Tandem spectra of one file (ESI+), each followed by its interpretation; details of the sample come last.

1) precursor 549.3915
135.1165 [6] <C10H15+> | 219.1011 [5] <C13H15O3+> | 235.0958 [11] <C13H15O4+> | 275.1632 [3] | 285.1477 [8] <C18H21O3+> | 289.1425 [4] <C17H21O4+> | 291.1582 [35] <C17H23O4+> | 339.1943 [3] | 341.2104 [26] <C22H29O3+> | 357.2050 [100] <C22H29O4+> | 359.2207 [3] | 365.2102 [3] | 407.2573 [5] <C27H35O3+> | 411.2522 [4] <C26H35O4+> | 413.2672 [12] <C26H37O4+> | 425.2674 [21] <C27H37O4+> | 465.3353 [4] | 481.3304 [20] <C31H45O4+ (C5H8 lost)> | 549.3936 [6] <C36H53O4+ (precursor)>
-> Ion formula probably C36H53O4+. Class: Prenol lipids. Confidence 0.79. Elutes at 12.1 min.

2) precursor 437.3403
95.0850 [7] <C7H11+> | 109.1009 [8] <C8H13+> | 121.1009 [13] <C9H13+> | 123.1166 [12] <C9H15+> | 133.1010 [4] <C10H13+> | 135.1166 [15] <C10H15+> | 137.0595 [5] <C8H9O2+> | 137.1324 [5] <C10H17+> | 147.1167 [5] <C11H15+> | 149.1322 [10] <C11H17+> | 159.1165 [5] <C12H15+> | 161.1323 [6] <C12H17+> | 163.1479 [5] <C12H19+> | 189.1635 [6] <C14H21+> | 191.1792 [61] <C14H23+> | 201.1636 [5] <C15H21+> | 203.1791 [28] <C15H23+> | 205.1947 [10] <C15H25+> | 215.1427 [5] <C15H19O+> | 217.1947 [19] <C16H25+> | 219.1375 [7] <C14H19O2+> | 233.1533 [19] <C15H21O2+> | 245.1531 [5] <C16H21O2+> | 247.1691 [6] <C16H23O2+> | 367.2625 [5] <C25H35O2+ (C5H10 lost)> | 381.2783 [5] <C26H37O2+ (C4H8 lost)> | 395.2939 [6] <C27H39O2+ (C3H6 lost)> | 437.3405 [100] <C30H45O2+ (precursor)>
-> The ion is C30H45O2+. Class: Prenol lipids. Confidence 1.00. Elutes at 12.7 min.

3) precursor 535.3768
109.1009 [4] | 135.1166 [3] | 221.0804 [9] <C12H13O4+> | 275.1272 [4] | 277.1428 [32] <C16H21O4+> | 285.1482 [6] <C18H21O3+> | 285.2574 [3] | 331.1896 [4] | 341.2104 [20] <C22H29O3+> | 343.1897 [100] <C21H27O4+> | 345.2051 [4] <C21H29O4+> | 393.2414 [5] <C26H33O3+> | 397.2372 [4] <C25H33O4+> | 399.2517 [15] <C25H35O4+> | 411.2523 [24] <C26H35O4+> | 449.3042 [5] <C30H41O3+ (C5H10O lost)> | 465.3369 [3] | 467.3145 [27] <C30H43O4+ (C5H8 lost)> | 517.3654 [4] <C35H49O3+ (H2O lost)> | 535.3691 [9]
-> Ion formula probably C35H51O4+. Class: Prenol lipids. Confidence 0.76. Elutes at 12.5 min.

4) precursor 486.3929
95.0851 [17] <C7H11+> | 109.1008 [15] <C8H13+> | 123.1160 [15] <C9H15+> | 133.1010 [39] <C10H13+> | 134.1043 [14] | 135.1164 [14] <C10H15+> | 149.1328 [10] <C11H17+> | 161.1321 [11] <C12H17+> | 171.1449 [6] | 175.1476 [17] <C13H19+> | 187.1502 [6] | 189.1640 [7] <C14H21+> | 191.1788 [31] <C14H23+> | 193.1609 [6] | 215.1787 [27] <C16H23+> | 229.1941 [13] <C17H25+> | 233.1524 [8] <C15H21O2+> | 241.2152 [31] <C15H29O2+> | 247.1692 [7] <C16H23O2+> | 255.2087 [8] <C19H27+> | 257.2259 [12] <C19H29+> | 301.2162 [7] <C20H29O2+> | 325.2886 [39] <C24H37+> | 341.2435 [20] | 357.3174 [6] | 437.3402 [100] <C30H45O2+ (CH7NO lost)> | 444.3849 [20] | 469.3701 [12]
-> Ion formula probably C31H52NO3+. Confidence 0.86. Elutes at 12.7 min.

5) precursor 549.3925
219.1011 [3] | 235.0961 [12] <C13H15O4+> | 285.1477 [10] <C18H21O3+> | 289.1427 [4] <C17H21O4+> | 291.1583 [27] <C17H23O4+> | 341.2103 [24] <C22H29O3+> | 357.2051 [100] <C22H29O4+> | 359.2209 [3] | 407.2575 [4] <C27H35O3+> | 411.2521 [4] | 413.2677 [10] <C26H37O4+> | 425.2675 [21] <C27H37O4+> | 481.3305 [14] <C31H45O4+ (C5H8 lost)> | 549.3932 [5] <C36H53O4+ (precursor)>
-> Ion formula probably C36H53O4+. Class: Prenol lipids. Confidence 0.79. Elutes at 12.7 min.

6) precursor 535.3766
123.1163 [4] | 135.1164 [6] <C10H15+> | 203.0699 [4] <C12H11O3+> | 219.1011 [5] <C13H15O3+> | 221.0804 [17] <C12H13O4+> | 275.1272 [6] <C16H19O4+> | 277.1426 [38] <C16H21O4+> | 285.1477 [8] <C18H21O3+> | 325.1787 [3] | 341.2101 [20] <C22H29O3+> | 343.1895 [100] <C21H27O4+> | 345.2054 [5] <C21H29O4+> | 393.2417 [5] <C26H33O3+> | 397.2369 [4] | 399.2514 [8] <C25H35O4+> | 411.2523 [18] <C26H35O4+> | 467.3140 [13] <C30H43O4+ (C5H8 lost)> | 517.3648 [3] | 535.3761 [6] <C35H51O4+ (precursor)>
-> Ion formula probably C35H51O4+. Class: Prenol lipids. Confidence 0.76. Elutes at 12.2 min.

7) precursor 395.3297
95.0850 [2] <C7H11+> | 97.1007 [1] <C7H13+> | 107.0851 [2] <C8H11+> | 109.1008 [2] <C8H13+> | 123.1165 [1] <C9H15+> | 133.1007 [1] <C10H13+> | 145.1009 [2] <C11H13+> | 147.1166 [1] <C11H15+> | 159.1164 [2] <C12H15+> | 185.1320 [2] <C14H17+> | 199.1476 [2] <C15H19+> | 211.1480 [2] <C16H19+> | 213.1634 [3] <C16H21+> | 237.1633 [2] <C18H21+> | 251.1789 [4] <C19H23+> | 253.1944 [3] <C19H25+> | 265.1941 [1] <C20H25+> | 269.1896 [4] <C19H25O+> | 269.2256 [6] <C20H29+> | 283.2412 [2] <C21H31+> | 293.2256 [9] <C22H29+> | 307.2413 [5] <C23H31+ (C5H12O lost)> | 311.2362 [15] <C22H31O+ (C6H12 lost)> | 325.2518 [4] <C23H33O+ (C5H10 lost)> | 335.2724 [3] <C25H35+ (C3H8O lost)> | 337.2887 [2] <C25H37+ (C3H6O lost)> | 377.3195 [25] <C28H41+ (H2O lost)> | 395.3302 [100] <C28H43O+ (precursor)>
-> The ion is C28H43O+. Class: Steroids and steroid derivatives. Confidence 1.00. Elutes at 12.0 min.

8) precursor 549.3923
135.1165 [5] <C10H15+> | 219.1011 [4] <C13H15O3+> | 235.0958 [10] <C13H15O4+> | 285.1477 [9] <C18H21O3+> | 289.1427 [4] <C17H21O4+> | 291.1582 [31] <C17H23O4+> | 339.1944 [3] | 341.2103 [26] <C22H29O3+> | 357.2050 [100] <C22H29O4+> | 359.2199 [3] | 407.2568 [5] <C27H35O3+> | 411.2524 [4] <C26H35O4+> | 413.2674 [10] <C26H37O4+> | 425.2673 [18] <C27H37O4+> | 481.3302 [16] <C31H45O4+ (C5H8 lost)> | 549.3903 [4] <C36H53O4+ (precursor)>
-> Ion formula probably C36H53O4+. Class: Prenol lipids. Confidence 0.79. Elutes at 12.4 min.

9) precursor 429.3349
93.0693 [7] <C7H9+> | 95.0849 [10] <C7H11+> | 97.1006 [6] <C7H13+> | 107.0850 [14] <C8H11+> | 109.1007 [11] <C8H13+> | 121.1006 [9] <C9H13+> | 123.1164 [8] <C9H15+> | 133.1007 [7] <C10H13+> | 135.1164 [10] <C10H15+> | 147.1165 [9] <C11H15+> | 149.0955 [9] <C10H13O+> | 149.1321 [11] <C11H17+> | 161.0956 [7] <C11H13O+> | 161.1323 [7] <C12H17+> | 163.1477 [13] <C12H19+> | 175.1112 [10] <C12H15O+> | 175.1478 [5] <C13H19+> | 177.1632 [7] <C13H21+> | 187.1475 [6] <C14H19+> | 189.1267 [6] <C13H17O+> | 191.1060 [23] <C12H15O2+> | 205.1579 [5] <C14H21O+> | 233.2255 [9] <C17H29+> | 269.1893 [10] <C19H25O+> | 369.3135 [8] <C26H41O+ (C2H4O2 lost)> | 393.3142 [34] <C28H41O+ (2 H2O lost)> | 411.3248 [34] <C28H43O2+ (H2O lost)> | 429.3349 [100] <C28H45O3+ (precursor)>
-> Ion C28H45O3+, likely [M+H]+ of C28H44O3; structure open. Confidence 0.73. Elutes at 12.2 min.
Ranked candidates for C28H44O3 [M+H]+: Ergosterol peroxide, CC(C)C(C)C=CC(C)C1CCC2C1(C)CCC1C23C=CC2(CC(O)CCC12C)OO3 18% | CC1=CCCC2(C)C(CCC2C(C)C=CC(C)C(C)C)C(=O)CC2OC(CC1)CC2=O 7% | CC(C)C(C)C=CC(C)C1CCC2C(=CC3OOCC4=C3CC(O)CC4)CCCC21C 3% | other 72%

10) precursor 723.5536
95.0850 [5] <C7H11+> | 109.1010 [5] <C8H13+> | 132.1015 [9] | 137.0595 [6] <C8H9O2+> | 149.0958 [5] <C10H13O+> | 165.0906 [100] <C10H13O2+> | 175.0751 [8] <C11H11O2+> | 177.0905 [5] <C11H13O2+> | 185.0957 [8] <C13H13O+> | 189.0907 [6] <C12H13O2+> | 199.1113 [63] <C14H15O+> | 203.1062 [27] <C13H15O2+> | 205.1219 [6] <C13H17O2+> | 217.1217 [26] <C14H17O2+> | 229.1216 [4] | 249.1841 [4] <C16H25O2+> | 277.1792 [16] <C17H25O3+> | 395.2575 [6] <C26H35O3+> | 411.2519 [7] <C26H35O4+> | 423.2522 [11] <C27H35O4+> | 425.3409 [17] <C29H45O2+> | 427.3557 [30] <C29H47O2+> | 429.2631 [5] <C26H37O5+> | 441.2627 [14] <C27H37O5+> | 481.2937 [13] <C30H41O5+> | 669.5222 [7] <C46H69O3+ (3 H2O lost)> | 687.5328 [31] <C46H71O4+ (2 H2O lost)> | 705.5421 [27] <C46H73O5+ (H2O lost)>
-> Ion C46H75O6+, likely [M+H]+ of C46H74O6; structure open. Confidence 0.73. Elutes at 12.8 min.

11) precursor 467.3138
95.0850 [3] | 109.1007 [5] <C8H13+> | 123.1163 [3] | 135.1165 [3] | 203.0702 [3] | 203.1793 [3] | 221.0803 [15] <C12H13O4+> | 223.0959 [3] | 277.1427 [68] <C16H21O4+> | 285.1479 [6] <C18H21O3+> | 325.1781 [3] | 341.2102 [20] <C22H29O3+> | 343.1895 [85] <C21H27O4+> | 355.1897 [3] | 393.2412 [9] <C26H33O3+ (C4H10O lost)> | 397.2371 [3] | 399.2518 [28] <C25H35O4+ (C5H8 lost)> | 411.2520 [44] <C26H35O4+ (C4H8 lost)> | 449.3033 [5] <C30H41O3+ (H2O lost)> | 467.3141 [100] <C30H43O4+ (precursor)>
-> Ion formula probably C30H43O4+. Confidence 0.90. Elutes at 12.3 min.
Ranked candidates: C=C(C)C1CCC(C)(O)C(C2=C(O)C(CC=C(C)C)(CC=C(C)C)C(=O)C(C(=O)C(C)C)=C2O)C1 as [M+H-H2O]+ 27% | CC(C)=CCC1CC2(C)C(=O)C(C(=O)C(C)C)(C(=O)C3=C2OC(C)(C)C=C3)C1(C)CC=C(C)C as [M+H]+ 7% | CC(C)=CCC1(CC=C(C)C)C(=O)C(C(=O)C(C)C)=C(O)C2=C1OC(C)(C)C1CCC(C)(O)C1C2 as [M+H-H2O]+ 5% | other 61%

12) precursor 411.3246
95.0850 [18] <C7H11+> | 97.1006 [15] <C7H13+> | 107.0851 [17] <C8H11+> | 109.1008 [26] <C8H13+> | 121.1008 [21] <C9H13+> | 123.1165 [19] <C9H15+> | 133.1008 [14] <C10H13+> | 135.1165 [21] <C10H15+> | 147.1165 [15] <C11H15+> | 149.1320 [18] <C11H17+> | 161.1320 [16] <C12H17+> | 163.1478 [16] <C12H19+> | 173.0955 [15] <C12H13O+> | 175.1116 [16] <C12H15O+> | 191.1062 [61] <C12H15O2+> | 199.1478 [17] <C15H19+> | 219.1013 [21] | 221.0803 [32] | 245.2258 [22] <C18H29+> | 269.1895 [14] <C19H25O+> | 283.2411 [19] <C21H31+> | 285.1479 [46] | 289.1425 [19] | 341.2108 [74] | 355.1895 [27] | 375.3042 [16] <C28H39+ (2 H2O lost)> | 393.2412 [30] | 393.3150 [100] <C28H41O+ (H2O lost)>
-> The ion is C28H43O2+. This ion alone may not settle the call. Confidence 0.95. Elutes at 12.1 min.

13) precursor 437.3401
95.0850 [7] <C7H11+> | 109.1008 [9] <C8H13+> | 111.0437 [4] <C6H7O2+> | 121.1008 [12] <C9H13+> | 123.1165 [10] <C9H15+> | 135.1165 [14] <C10H15+> | 137.0595 [5] <C8H9O2+> | 137.1322 [5] <C10H17+> | 147.1166 [5] <C11H15+> | 149.1320 [10] <C11H17+> | 159.1162 [5] <C12H15+> | 161.1322 [5] <C12H17+> | 163.1476 [5] <C12H19+> | 175.1475 [4] <C13H19+> | 187.1477 [4] <C14H19+> | 189.1632 [7] <C14H21+> | 191.1791 [60] <C14H23+> | 201.1636 [6] <C15H21+> | 203.1790 [29] <C15H23+> | 205.1945 [10] <C15H25+> | 215.1424 [5] <C15H19O+> | 217.1945 [19] <C16H25+> | 219.1372 [7] <C14H19O2+> | 233.1532 [19] <C15H21O2+> | 247.1687 [5] <C16H23O2+> | 367.2621 [6] <C25H35O2+ (C5H10 lost)> | 395.2933 [5] <C27H39O2+ (C3H6 lost)> | 437.3402 [100] <C30H45O2+ (precursor)>
-> The ion is C30H45O2+. Class: Prenol lipids. Confidence 1.00. Elutes at 12.8 min.

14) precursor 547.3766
133.1009 [4] | 235.0956 [6] <C13H15O4+> | 273.1479 [3] | 283.1328 [3] | 283.2413 [6] <C21H31+> | 289.1428 [34] <C17H21O4+> | 291.1583 [35] <C17H23O4+> | 339.1945 [41] <C22H27O3+> | 343.1897 [6] <C21H27O4+> | 345.2054 [3] | 355.1898 [93] <C22H27O4+> | 357.2052 [9] <C22H29O4+> | 395.2575 [4] | 405.2413 [7] <C27H33O3+> | 407.2564 [5] <C27H35O3+> | 409.2365 [6] <C26H33O4+> | 411.2522 [46] <C26H35O4+> | 423.2522 [37] <C27H35O4+> | 461.3037 [7] <C31H41O3+ (C5H10O lost)> | 463.3199 [10] <C31H43O3+ (C5H8O lost)> | 479.3142 [100] <C31H43O4+ (C5H8 lost)> | 529.3668 [8] <C36H49O3+ (H2O lost)> | 547.3765 [25] <C36H51O4+ (precursor)>
-> Ion formula probably C36H51O4+. This ion alone may not settle the call. Confidence 0.79. Elutes at 12.3 min.

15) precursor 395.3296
95.0849 [2] <C7H11+> | 97.1004 [1] <C7H13+> | 107.0851 [1] <C8H11+> | 109.1007 [2] <C8H13+> | 111.1161 [1] <C8H15+> | 121.1007 [1] <C9H13+> | 123.1163 [2] <C9H15+> | 125.1320 [2] <C9H17+> | 133.1006 [2] <C10H13+> | 145.1007 [3] <C11H13+> | 147.1163 [3] <C11H15+> | 159.1163 [5] <C12H15+> | 161.1318 [1] <C12H17+> | 173.1318 [2] <C13H17+> | 199.1475 [2] <C15H19+> | 211.1476 [1] <C16H19+> | 213.1631 [3] <C16H21+> | 251.1789 [3] <C19H23+> | 253.1946 [2] <C19H25+> | 269.1895 [3] <C19H25O+> | 269.2255 [4] <C20H29+> | 293.2254 [6] <C22H29+> | 307.2411 [3] <C23H31+ (C5H12O lost)> | 311.2360 [11] <C22H31O+ (C6H12 lost)> | 325.2519 [3] <C23H33O+ (C5H10 lost)> | 335.2726 [2] <C25H35+ (C3H8O lost)> | 377.3191 [18] <C28H41+ (H2O lost)> | 395.3315 [100] <C28H43O+ (precursor)>
-> The ion is C28H43O+. Class: Steroids and steroid derivatives. Confidence 1.00. Elutes at 12.2 min.
Ranked candidates: ergosta-5,7,22,24(28)-tetraen-3beta-ol, C=C(C=CC(C)C1CCC2C3=CC=C4CC(O)CCC4(C)C3CCC21C)C(C)C as [M+H]+ 6% | Cerevisterol, CC(C)C(C)C=CC(C)C1CCC2C3=CC(O)C4(O)CC(O)CCC4(C)C3CCC21C as [M+H-2H2O]+ 4% | other 90%

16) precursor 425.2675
95.0850 [3] <C7H11+> | 97.1007 [3] <C7H13+> | 109.1009 [4] <C8H13+> | 121.1008 [3] <C9H13+> | 123.1165 [3] <C9H15+> | 135.1166 [4] <C10H15+> | 191.1792 [3] <C14H23+> | 203.1790 [3] <C15H23+> | 209.0805 [4] <C11H13O4+> | 217.0855 [2] <C13H13O3+> | 219.1013 [10] <C13H15O3+> | 221.0805 [15] <C12H13O4+> | 226.2159 [5] | 235.0960 [16] <C13H15O4+> | 237.1117 [6] <C13H17O4+> | 243.2426 [3] | 285.1478 [29] <C18H21O3+> | 291.1581 [2] <C17H23O4+> | 301.1426 [2] <C18H21O4+> | 303.1585 [10] <C18H23O4+> | 341.2104 [36] <C22H29O3+ (C5H8O lost)> | 351.1950 [3] <C23H27O3+ (C4H10O lost)> | 355.1897 [2] <C22H27O4+ (C5H10 lost)> | 357.2051 [7] <C22H29O4+ (C5H8 lost)> | 369.2051 [10] <C23H29O4+ (C4H8 lost)> | 407.2575 [8] <C27H35O3+ (H2O lost)> | 407.3307 [5] | 425.2674 [100] <C27H37O4+ (precursor)>
-> Ion formula probably C27H37O4+. Confidence 0.68. Elutes at 12.8 min.

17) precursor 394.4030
95.0849 [4] <C7H11+> | 97.1006 [9] <C7H13+> | 100.1116 [12] <C6H14N+> | 109.1007 [3] | 111.1164 [9] <C8H15+> | 118.1222 [100] <C6H16NO+> | 394.4033 [52] <C26H52NO+ (precursor)>
-> Ion formula probably C26H52NO+. Confidence 0.72. Elutes at 12.5 min.

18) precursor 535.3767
135.1165 [3] | 221.0805 [8] <C12H13O4+> | 275.1272 [3] | 277.1427 [34] <C16H21O4+> | 285.1476 [5] <C18H21O3+> | 285.2570 [4] | 341.2103 [23] <C22H29O3+> | 343.1896 [100] <C21H27O4+> | 345.2061 [3] | 393.2412 [6] <C26H33O3+> | 397.2371 [4] <C25H33O4+> | 399.2516 [18] <C25H35O4+> | 411.2520 [24] <C26H35O4+> | 449.3044 [5] <C30H41O3+ (C5H10O lost)> | 465.3366 [3] | 467.3143 [30] <C30H43O4+ (C5H8 lost)> | 517.3661 [5] <C35H49O3+ (H2O lost)> | 535.3752 [7] <C35H51O4+ (precursor)>
-> Ion formula probably C35H51O4+. Class: Prenol lipids. Confidence 0.76. Elutes at 12.3 min.

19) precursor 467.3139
109.1008 [4] <C8H13+> | 135.1166 [2] | 195.0647 [3] <C10H11O4+> | 203.0699 [3] | 203.1788 [2] | 221.0803 [15] <C12H13O4+> | 223.0961 [3] <C12H15O4+> | 259.1324 [3] | 275.1272 [3] <C16H19O4+> | 277.1426 [75] <C16H21O4+> | 285.1473 [4] <C18H21O3+> | 325.1790 [3] | 331.1899 [3] | 341.2102 [17] <C22H29O3+> | 343.1896 [74] <C21H27O4+> | 355.1901 [3] | 393.2410 [8] <C26H33O3+ (C4H10O lost)> | 397.2409 [3] | 399.2518 [24] <C25H35O4+ (C5H8 lost)> | 411.2520 [49] <C26H35O4+ (C4H8 lost)> | 449.3035 [5] <C30H41O3+ (H2O lost)> | 467.3141 [100] <C30H43O4+ (precursor)>
-> Ion formula probably C30H43O4+. Possibly formed in the source. Confidence 0.90. Elutes at 12.1 min.

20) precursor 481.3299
219.1013 [3] | 235.0959 [19] <C13H15O4+> | 237.1114 [3] | 285.1478 [8] <C18H21O3+> | 289.1432 [3] | 291.1583 [62] <C17H23O4+> | 341.2103 [29] <C22H29O3+> | 345.2053 [4] <C21H29O4+> | 357.2051 [100] <C22H29O4+> | 365.2106 [3] | 407.2570 [7] <C27H35O3+ (C4H10O lost)> | 413.2675 [29] <C26H37O4+ (C5H8 lost)> | 425.2675 [45] <C27H37O4+ (C4H8 lost)> | 481.3302 [89] <C31H45O4+ (precursor)>
-> Ion formula probably C31H45O4+. Confidence 0.88. Elutes at 12.7 min.

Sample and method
Source given for the study: soil microbial community
Instrument: LTQ Orbitrap Velos Pro
Treatment: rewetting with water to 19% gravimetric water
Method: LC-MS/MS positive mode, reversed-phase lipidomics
Material: arid grassland soil
Time: 20 min after wet-up
Data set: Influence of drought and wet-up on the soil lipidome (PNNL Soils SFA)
Keywords: soil lipidomics, drought, wet-up
Repository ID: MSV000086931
